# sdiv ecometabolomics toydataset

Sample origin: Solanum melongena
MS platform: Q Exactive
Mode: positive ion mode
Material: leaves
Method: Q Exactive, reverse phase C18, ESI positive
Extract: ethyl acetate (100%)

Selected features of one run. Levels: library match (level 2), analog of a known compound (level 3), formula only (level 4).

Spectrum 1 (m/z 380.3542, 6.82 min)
69.0707	4 C5H9+
70.0660	13 C4H8N+
81.0706	6 C6H9+
86.0608	46 C4H8NO+
89.0604	9
95.0862	5 C7H11+
98.0606	100 C5H8NO+
195.1229	7
363.3093	3
380.3524	97 C24H46NO2+ (precursor)
Best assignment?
Composition C24H46NO2+; not identified further. Estimated probability 0.99.

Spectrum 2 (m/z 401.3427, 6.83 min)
81.0709	16 C6H9+
95.0864	21 C7H11+
107.0863	5 C8H11+
109.1017	9 C8H13+
123.1184	4
159.1177	5 C12H15+
175.1129	9 C12H15O+
365.3211	12 C27H41+ loss of 2 H2O
383.3327	17 C27H43O+ loss of H2O
401.3436	100 C27H45O2+ (precursor)
Best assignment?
Composition C27H45O2+; not identified further. Estimated probability 1.00.

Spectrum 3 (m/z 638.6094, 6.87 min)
57.0710	14 C4H9+
69.0708	6 C5H9+
71.0866	11 C5H11+
81.0709	6 C6H9+
83.0864	8 C6H11+
85.1021	8 C6H13+
95.0863	10 C7H11+
283.2642	100 C18H35O2+
311.2955	94 C20H39O2+
638.6099	74 C40H80NO4+ (precursor)
Which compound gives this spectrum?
Composition C40H80NO4+; not identified further. Estimated probability 0.95.

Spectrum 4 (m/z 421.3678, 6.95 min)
57.0708	17 C4H9+
69.0708	23 C5H9+
83.0499	23 C5H7O+
83.0862	13 C6H11+
95.0862	15 C7H11+
137.0599	20 C8H9O2+
161.0964	12 C11H13O+
375.3627	18 C26H47O+ loss of CH2O2
403.3571	55 C27H47O2+ loss of H2O
421.3678	100 C27H49O3+ (precursor)
What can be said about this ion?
Composition C27H49O3+; not identified further. Estimated probability 0.99.

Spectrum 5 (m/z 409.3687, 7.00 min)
69.0708	35 C5H9+
81.0707	66 C6H9+
83.0865	48 C6H11+
93.0707	24 C7H9+
95.0863	74 C7H11+
107.0860	25 C8H11+
109.1017	43 C8H13+
121.1018	45 C9H13+
135.1172	33 C10H15+
391.3570	100 C26H47O2+ loss of H2O
Which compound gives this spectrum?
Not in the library, but it fragments like FA 22:1 offset by +70.0419 = +C4H6O. Ion C26H49O3+, neutral C26H48O3. The link is tentative.

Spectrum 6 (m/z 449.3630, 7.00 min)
57.0708	9 C4H9+
71.0867	9 C5H11+
93.0704	8 C7H9+
111.0449	23 C6H7O2+
125.0603	19 C7H9O2+
165.0551	29 C9H9O3+
183.0657	23 C9H11O4+
403.3586	24 C27H47O2+ loss of CH2O2
431.3539	20 C28H47O3+ loss of H2O
449.3633	100 C28H49O4+ (precursor)
What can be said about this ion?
Composition C28H49O4+; not identified further. Estimated probability 0.94.

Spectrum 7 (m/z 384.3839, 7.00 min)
57.0709	65 C4H9+
69.0708	8 C5H9+
71.0864	7 C5H11+
74.0973	49 C4H12N+
83.0864	6 C6H11+
97.1017	5 C7H13+
142.1229	6 C8H16NO+
156.1390	5 C9H18NO+
366.3736	100 C24H48NO+ loss of H2O
384.3840	65 C24H50NO2+ (precursor)
Identity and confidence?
C24H50NO2+; most likely C24H49NO2 as [M+H]+. No structure assigned. Estimated probability 0.99.

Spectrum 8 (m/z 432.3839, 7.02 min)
57.0709	3 C4H9+
71.0865	3 C5H11+
85.1019	2 C6H13+
91.0548	1 C7H7+
93.0707	3 C7H9+
95.0861	1 C7H11+
103.0550	2 C8H7+
121.0652	100 C8H9O+
138.0916	19 C8H12NO+
432.3840	33 C28H50NO2+ (precursor)
Identity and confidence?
[M+H]+ of C28H49NO2; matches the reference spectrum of CCCCCCCCCCCCCCCCCCCC(=O)NCCc1ccc(O)cc1. Chain isomers are possible.

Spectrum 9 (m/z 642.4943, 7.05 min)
81.0707	9 C6H9+
111.0446	10 C6H7O2+
137.0599	71 C8H9O2+
231.1742	12
249.1852	12 C16H25O2+
277.1801	51 C17H25O3+
295.1906	9 C17H27O4+
313.2741	36 C19H37O3+
351.2176	10 C20H31O5+
589.4465	100 C36H61O6+ loss of 2 H2O + NH3
Best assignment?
C36H68NO8+; most likely C36H64O8 as [M+NH4]+. No structure assigned. Estimated probability 0.91.

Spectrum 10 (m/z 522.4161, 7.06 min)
93.0706	54 C7H9+
97.0654	84 C6H9O+
99.0448	58 C5H7O2+
109.0652	50 C7H9O+
131.0857	52 C10H11+
145.1016	50 C11H13+
171.1170	92 C13H15+
189.1277	70 C13H17O+
231.1378	51 C15H19O2+
249.1490	100 C15H21O3+
Annotation?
The ion is best explained as C31H56NO5+.

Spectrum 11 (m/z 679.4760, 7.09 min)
95.0860	4 C7H11+
101.9034	2
207.0982	2
241.2079	2
517.3861	10 C30H54NaO5+
519.3661	48 C29H52NaO6+
533.3842	11 C30H54NaO6+
645.4718	12
661.4698	3 C37H66NaO8+ loss of H2O
679.4759	100 C37H68NaO9+ (precursor)
What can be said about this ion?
C37H68NaO9+; most likely C37H68O9 as [M+Na]+. No structure assigned. Estimated probability 0.96.

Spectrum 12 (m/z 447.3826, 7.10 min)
57.0710	32 C4H9+
71.0864	27 C5H11+
81.0707	32 C6H9+
99.0449	32 C5H7O2+
107.0863	30 C8H11+
109.1019	29 C8H13+
131.0858	35 C10H11+
133.1017	100 C10H13+
173.1330	48 C13H17+
191.1435	81 C13H19O+
Which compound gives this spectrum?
Composition C29H51O3+; not identified further. Estimated probability 0.98.

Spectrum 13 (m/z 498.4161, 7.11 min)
81.0707	32 C6H9+
93.0705	28 C7H9+
105.0705	25 C8H9+
107.0862	21 C8H11+
109.0656	26 C7H9O+
131.0859	53 C10H11+
133.1015	100 C10H13+
135.0809	21 C9H11O+
173.1328	46 C13H17+
191.1435	79 C13H19O+
Identity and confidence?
Precursor ion composition C29H56NO5+; no structure assigned.

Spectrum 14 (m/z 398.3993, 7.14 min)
57.0709	8 C4H9+
69.0708	20 C5H9+
71.0864	40 C5H11+
88.1127	62 C5H14N+
97.1017	5 C7H13+
114.0917	7 C6H12NO+
156.1386	5 C9H18NO+
184.1698	5 C11H22NO+
380.3886	100 C25H50NO+ loss of H2O
398.3993	72 C25H52NO2+ (precursor)
What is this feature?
Level 3: related to the [M+H]+ ion of 3-hydroxyhexadecanoyl amylamine, CCCCCCCCCCCCCC(O)CC(=O)NCCCCC, with +C4H8 (+56.0626 Da). So [M+H]+ of C25H51NO2. Most simply C4H8 more (longer chain), position undetermined.

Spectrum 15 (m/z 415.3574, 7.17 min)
67.0551	20 C5H7+
79.0551	19 C6H7+
81.0708	37 C6H9+
93.0705	17 C7H9+
95.0862	37 C7H11+
107.0861	64 C8H11+
109.1017	12 C8H13+
369.3516	17 C27H45+ loss of CH2O2
397.3461	14
415.3573	100 C28H47O2+ (precursor)
Annotation?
Composition C28H47O2+; not identified further. Estimated probability 1.00.

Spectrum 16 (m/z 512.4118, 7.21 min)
69.0707	10 C5H9+
70.0661	21 C4H8N+
89.0605	29
98.0607	100 C5H8NO+
133.0863	13
165.0912	46 C10H13O2+
203.1069	29 C13H15O2+
234.1117	11
327.2022	17
512.4111	82 C33H54NO3+ (precursor)
Best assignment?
Composition C33H54NO3+; not identified further. Estimated probability 0.92.

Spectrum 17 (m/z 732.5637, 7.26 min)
60.0453	56 C2H6NO+
81.0707	17 C6H9+
89.0605	23
95.0861	15 C7H11+
109.1020	9 C8H13+
133.0863	9
262.2547	39 C18H32N+
280.2647	23 C18H34NO+
552.4964	46
570.5092	100 C34H68NO5+
What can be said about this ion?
C40H78NO10+; most likely C40H77NO10 as [M+H]+. No structure assigned. Likely class: Sphingolipids. Estimated probability 0.96.

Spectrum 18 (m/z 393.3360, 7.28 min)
57.0709	18 C4H9+
71.0865	19 C5H11+
85.1020	13 C6H13+
109.0290	29 C6H5O2+
115.0395	9 C5H7O3+
127.0393	100 C6H7O3+
183.1018	8 C10H15O3+
253.1800	7 C15H25O3+
267.1958	7 C16H27O3+
393.3367	57 C25H45O3+ (precursor)
Identity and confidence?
Composition C25H45O3+; not identified further. Estimated probability 0.99.

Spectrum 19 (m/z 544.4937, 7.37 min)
57.0708	60 C4H9+
71.0864	61 C5H11+
81.0706	46 C6H9+
83.0863	44 C6H11+
85.1019	36 C6H13+
95.0861	66 C7H11+
97.1018	32 C7H13+
109.1016	44 C8H13+
239.2370	100 C16H31O+
491.4462	82 C32H59O3+ loss of 2 H2O + NH3
Best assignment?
C32H66NO5+; most likely C32H62O5 as [M+NH4]+. No structure assigned. Estimated probability 0.98.

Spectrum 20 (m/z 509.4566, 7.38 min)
57.0710	100 C4H9+
69.0709	52 C5H9+
71.0865	84 C5H11+
81.0708	72 C6H9+
83.0865	54 C6H11+
85.1020	53 C6H13+
95.0863	100 C7H11+
109.1019	52 C8H13+
239.2373	98 C16H31O+
491.4465	48 C32H59O3+ loss of H2O
Which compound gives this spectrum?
Composition C32H61O4+; not identified further. Estimated probability 0.98.

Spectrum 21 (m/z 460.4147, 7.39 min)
57.0708	3 C4H9+
71.0864	3 C5H11+
81.0708	1 C6H9+
85.1019	1 C6H13+
93.0707	3 C7H9+
95.0861	1 C7H11+
103.0547	2 C8H7+
121.0651	100 C8H9O+
138.0915	20 C8H12NO+
460.4152	40 C30H54NO2+ (precursor)
What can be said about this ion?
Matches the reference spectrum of N-Docosanoyltyramine. Formula C30H53NO2, ion [M+H]+, structure CCCCCCCCCCCCCCCCCCCCCC(=O)NCCc1ccc(O)cc1. Chain, branch and double-bond positions are not determined.

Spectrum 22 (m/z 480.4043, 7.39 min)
57.0709	40 C4H9+
69.0707	33 C5H9+
71.0500	53 C4H7O+
71.0865	34 C5H11+
125.0600	100 C7H9O2+
127.0392	63 C6H7O3+
137.0596	40 C8H9O2+
167.0700	54 C9H11O3+
403.3577	35 C27H47O2+ loss of C2H7NO2
463.3775	63
What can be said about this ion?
C29H54NO4+; most likely C29H50O4 as [M+NH4]+. No structure assigned. Estimated probability 0.93.
Ranked candidates for C29H50O4 [M+NH4]+: Alpha-Tocospiro A, CC(=O)C1(O)C(C)=C(C)C(=O)C12CCC(C)(CCCC(C)CCCC(C)CCCC(C)C)O2 0.28; CC(=O)C12OC(C)(CCCC(C)CCCC(C)CCCC(C)C)CCC1(O)C(=O)C(C)=C2C 0.05; none of these 0.67

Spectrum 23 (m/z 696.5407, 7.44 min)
67.0552	6 C5H7+
81.0706	7 C6H9+
93.0706	6 C7H9+
94.0657	10 C6H8N+
250.2529	7 C17H32N+
262.2531	100 C18H32N+
280.2637	6 C18H34NO+
516.4780	22 C34H62NO2+
534.4880	7 C34H64NO3+
696.5414	30 C40H74NO8+ (precursor)
What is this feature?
Composition C40H74NO8+; not identified further. Likely class: Sphingolipids. Estimated probability 1.00.

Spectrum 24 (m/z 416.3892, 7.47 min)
57.0708	6 C4H9+
67.0552	1
71.0862	5 C5H11+
81.0708	2
85.1017	2
105.0705	100 C8H9+
122.0968	41 C8H12N+
377.9907	2
378.0334	1
416.3895	83 C28H50NO+ (precursor)
Which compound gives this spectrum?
C28H50NO+; most likely C28H49NO as [M+H]+. No structure assigned. Estimated probability 0.98.
Ranked candidates for C28H49NO [M+H]+: CCCCCCCCCCCCCCCCCCCC(=O)NCCc1ccccc1 (in silico) 0.17; none of these 0.83

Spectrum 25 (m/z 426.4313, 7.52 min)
57.0710	9 C4H9+
69.0710	21 C5H9+
71.0866	41 C5H11+
83.0864	5 C6H11+
85.1021	5 C6H13+
88.1130	58 C5H14N+
97.1018	5 C7H13+
114.0920	8 C6H12NO+
408.4213	100 C27H54NO+ loss of H2O
426.4318	74 C27H56NO2+ (precursor)
Annotation?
C27H56NO2+; most likely C27H55NO2 as [M+H]+. No structure assigned. Likely class: Fatty Acyls. Estimated probability 0.95.
Ranked candidates for C27H55NO2 [M+H]+: CCCCCCCCCCCCCCCCCCCC(O)CC(=O)NCCCCC (in silico) 0.14; CCCCCNC(=O)CCCCCCCCCCCCCCCCCCCCCO (in silico) 0.04; none of these 0.82

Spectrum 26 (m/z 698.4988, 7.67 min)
81.0705	1
95.0863	2
111.0448	3
119.0861	100 C9H11+
252.2695	2
264.2687	13 C18H34N+
377.9928	1
378.0346	2
518.4935	5 C34H64NO2+
681.4732	19 C42H65O7+ loss of NH3
Identity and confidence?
Ion formula probably C42H68NO7+. Estimated probability 0.72.

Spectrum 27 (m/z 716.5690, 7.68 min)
81.0706	15
89.0604	18
91.9728	8
95.0863	7
121.1016	6
252.2704	17 C17H34N+
264.2687	100 C18H34N+
518.4942	15
536.5001	16
698.5546	18
Identity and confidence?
C40H77NO9, [M+H]+: HexCer 34:1;O3 or an isomer (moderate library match). Sum composition; the individual chains are not resolved.

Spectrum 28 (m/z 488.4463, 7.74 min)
57.0707	4 C4H9+
71.0863	4 C5H11+
83.0863	1
85.1019	1 C6H13+
93.0704	4 C7H9+
95.0863	1 C7H11+
121.0651	100 C8H9O+
138.0914	20 C8H12NO+
378.0035	1
488.4463	42 C32H58NO2+ (precursor)
What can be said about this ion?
Putatively N-Tetracosanoyltyramine (C32H57NO2, [M+H]+): CCCCCCCCCCCCCCCCCCCCCCCC(=O)NCCc1ccc(O)cc1 The spectrum does not place double bonds or branches.

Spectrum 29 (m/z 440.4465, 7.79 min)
57.0709	64 C4H9+
69.0707	8 C5H9+
71.0863	8 C5H11+
74.0973	51 C4H12N+
83.0864	8 C6H11+
85.1019	5 C6H13+
100.0764	5 C5H10NO+
170.1542	6 C10H20NO+
422.4360	100 C28H56NO+ loss of H2O
440.4466	76 C28H58NO2+ (precursor)
Annotation?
C28H58NO2+; most likely C28H57NO2 as [M+H]+. No structure assigned. Estimated probability 0.98.

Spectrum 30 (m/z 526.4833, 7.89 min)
88.0765	8 C4H10NO+
89.0605	26
106.0866	6 C4H12NO2+
133.0862	16
226.2170	2
270.2429	100 C16H32NO2+
283.2635	2
326.3059	11 C20H40NO2+
327.2021	21
344.3169	3
Annotation?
Composition C32H64NO4+; not identified further. Estimated probability 0.97.

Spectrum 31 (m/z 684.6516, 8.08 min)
60.0455	88 C2H6NO+
86.0611	15 C4H8NO+
95.0863	14 C7H11+
264.2698	58 C18H34N+
265.2535	14 C18H33O+
282.2803	82 C18H36NO+
300.2907	25 C18H38NO2+
648.6281	23
666.6423	100 C42H84NO4+ loss of H2O
684.6541	77 C42H86NO5+ (precursor)
Identity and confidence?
C42H86NO5+; most likely C42H85NO5 as [M+H]+. No structure assigned. Estimated probability 0.99.

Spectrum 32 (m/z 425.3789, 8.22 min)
81.0704	67 C6H9+
89.0602	49
95.0861	100 C7H11+
107.0858	49 C8H11+
109.1016	79 C8H13+
121.1016	54 C9H13+
135.1170	51 C10H15+
369.3943	46
407.3678	29 C30H47+ loss of H2O
425.3811	97 C30H49O+ (precursor)
Identity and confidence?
Composition C30H49O+; not identified further. Estimated probability 1.00.

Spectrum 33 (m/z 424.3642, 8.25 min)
57.0708	11 C4H9+
81.0708	8 C6H9+
89.0605	94
133.0867	44
239.1497	100 C10H23O6+
368.3896	11
377.9938	10
378.0349	11
407.3382	31 C22H47O6+ loss of NH3
424.3649	15 C22H50NO6+ (precursor)
What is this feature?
[M+NH4]+ of C22H46O6: Laureth-5, CCCCCCCCCCCCOCCOCCOCCOCCOCCO, or an isomer much like it. Estimated probability 0.90.
Ranked candidates for C22H46O6 [M+NH4]+: Laureth-5, CCCCCCCCCCCCOCCOCCOCCOCCOCCO 0.37; CCCCCCCCCCC(C)OCCOCCOCCOCCOCCO 0.04; none of these 0.59
